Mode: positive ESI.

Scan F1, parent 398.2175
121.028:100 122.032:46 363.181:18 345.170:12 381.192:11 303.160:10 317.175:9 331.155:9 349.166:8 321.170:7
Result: Likely formula C20H28O7 ([M+NH4]+, ion C20H32NO7+). Eluted at 7.4 min.
Peak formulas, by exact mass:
381.192 C20H29O7+
363.181 C20H27O6+
349.166 C19H25O6+
345.170 C20H25O5+
331.155 C19H23O5+
321.170 C18H25O5+
317.175 C19H25O4+
303.160 C18H23O4+
121.028 C7H5O2+

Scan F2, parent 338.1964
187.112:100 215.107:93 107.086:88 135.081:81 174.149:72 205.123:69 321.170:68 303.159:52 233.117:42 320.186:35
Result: Composition C18H28NO5+; not identified further. Eluted at 7.4 min.
Peak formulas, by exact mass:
321.170 C18H25O5+
320.186 C18H26NO4+
303.159 C18H23O4+
233.117 C14H17O3+
205.123 C13H17O2+
187.112 C13H15O+
174.149 C9H20NO2+
107.086 C8H11+

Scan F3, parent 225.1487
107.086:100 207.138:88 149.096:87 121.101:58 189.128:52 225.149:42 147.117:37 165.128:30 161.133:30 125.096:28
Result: Likely formula C13H20O3 ([M+H]+, ion C13H21O3+). Eluted at 7.4 min.
Peak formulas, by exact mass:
225.149 C13H21O3+ (precursor)
207.138 C13H19O2+
189.128 C13H17O+
165.128 C11H17O+
161.133 C12H17+
149.096 C10H13O+
147.117 C11H15+
125.096 C8H13O+
107.086 C8H11+

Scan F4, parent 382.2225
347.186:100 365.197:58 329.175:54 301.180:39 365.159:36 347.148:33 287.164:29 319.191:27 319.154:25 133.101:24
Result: Likely formula C20H28O6 ([M+NH4]+, ion C20H32NO6+). Eluted at 7.4 min.
Peak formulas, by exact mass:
365.197 C20H29O6+
347.186 C20H27O5+
329.175 C20H25O4+
319.191 C19H27O4+
319.154 C18H23O5+
301.180 C19H25O3+
287.164 C18H23O3+

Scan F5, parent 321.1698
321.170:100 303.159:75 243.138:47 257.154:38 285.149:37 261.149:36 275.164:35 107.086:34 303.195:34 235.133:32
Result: Composition C18H25O5+; not identified further. Eluted at 7.4 min.
Peak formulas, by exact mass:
321.170 C18H25O5+ (precursor)
303.159 C18H23O4+
285.149 C18H21O3+
275.164 C17H23O3+
261.149 C16H21O3+
257.154 C17H21O2+
243.138 C16H19O2+
235.133 C14H19O3+
107.086 C8H11+

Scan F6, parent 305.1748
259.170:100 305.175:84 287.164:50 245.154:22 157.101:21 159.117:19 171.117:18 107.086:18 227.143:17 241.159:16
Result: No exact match. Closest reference: parthenolide, C=C1C(=O)OC2C1CCC(C)=CCCC1(C)OC21 ([M+H]+ 249.1485), shifted by +56.0262 (+C3H4O). Formula C18H24O4, [M+H]+. The link is tentative. Eluted at 7.5 min.
Peak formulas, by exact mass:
305.175 C18H25O4+ (precursor)
287.164 C18H23O3+
259.170 C17H23O2+
245.154 C16H21O2+
241.159 C17H21O+
227.143 C16H19O+
171.117 C13H15+
157.101 C12H13+
107.086 C8H11+

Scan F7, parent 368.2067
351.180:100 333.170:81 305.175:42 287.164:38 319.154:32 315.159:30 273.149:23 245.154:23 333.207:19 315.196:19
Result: Likely formula C19H26O6 ([M+NH4]+, ion C19H30NO6+). Eluted at 7.5 min.
Peak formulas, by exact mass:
351.180 C19H27O6+
333.170 C19H25O5+
319.154 C18H23O5+
315.159 C19H23O4+
305.175 C18H25O4+
287.164 C18H23O3+
273.149 C17H21O3+
245.154 C16H21O2+

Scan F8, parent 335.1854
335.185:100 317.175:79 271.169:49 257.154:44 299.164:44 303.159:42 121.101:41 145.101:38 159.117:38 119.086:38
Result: Composition C19H27O5+; not identified further. Eluted at 7.5 min.
Peak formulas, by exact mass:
335.185 C19H27O5+ (precursor)
317.175 C19H25O4+
303.159 C18H23O4+
299.164 C19H23O3+
271.169 C18H23O2+
257.154 C17H21O2+
119.086 C9H11+

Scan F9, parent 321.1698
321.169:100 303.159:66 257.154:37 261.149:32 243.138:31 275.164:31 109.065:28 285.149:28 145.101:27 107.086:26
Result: Likely formula C18H24O5 ([M+H]+, ion C18H25O5+). Eluted at 7.5 min.
Peak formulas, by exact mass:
321.169 C18H25O5+ (precursor)
303.159 C18H23O4+
285.149 C18H21O3+
275.164 C17H23O3+
261.149 C16H21O3+
257.154 C17H21O2+
243.138 C16H19O2+
109.065 C7H9O+
107.086 C8H11+

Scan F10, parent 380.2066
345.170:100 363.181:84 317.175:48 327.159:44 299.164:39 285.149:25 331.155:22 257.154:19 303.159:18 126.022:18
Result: Likely formula C20H26O6 ([M+NH4]+, ion C20H30NO6+). Eluted at 7.6 min.
Peak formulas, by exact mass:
363.181 C20H27O6+
345.170 C20H25O5+
331.155 C19H23O5+
327.159 C20H23O4+
317.175 C19H25O4+
303.159 C18H23O4+
299.164 C19H23O3+
285.149 C18H21O3+
257.154 C17H21O2+

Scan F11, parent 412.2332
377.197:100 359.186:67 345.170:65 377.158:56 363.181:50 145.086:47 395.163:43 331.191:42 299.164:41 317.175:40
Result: Likely formula C21H30O7 ([M+NH4]+, ion C21H34NO7+). Eluted at 7.6 min.
Peak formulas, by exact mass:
377.197 C21H29O6+
363.181 C20H27O6+
359.186 C21H27O5+
345.170 C20H25O5+
331.191 C20H27O4+
317.175 C19H25O4+
299.164 C19H23O3+

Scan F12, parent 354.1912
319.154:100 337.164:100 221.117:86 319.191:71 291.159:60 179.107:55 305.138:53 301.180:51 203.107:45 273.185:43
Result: Composition C18H28NO6+; not identified further. Eluted at 7.6 min.
Peak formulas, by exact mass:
337.164 C18H25O6+
319.154 C18H23O5+
305.138 C17H21O5+
291.159 C17H23O4+
221.117 C13H17O3+
203.107 C13H15O2+
179.107 C11H15O2+

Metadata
Source given for the study: Ocean Environmental Samples
Instrument: Q Exactive
Method: Q Exactive LC-MS
Dataset: 220420 PlumesBlooms EnvMetabOrbi
Repository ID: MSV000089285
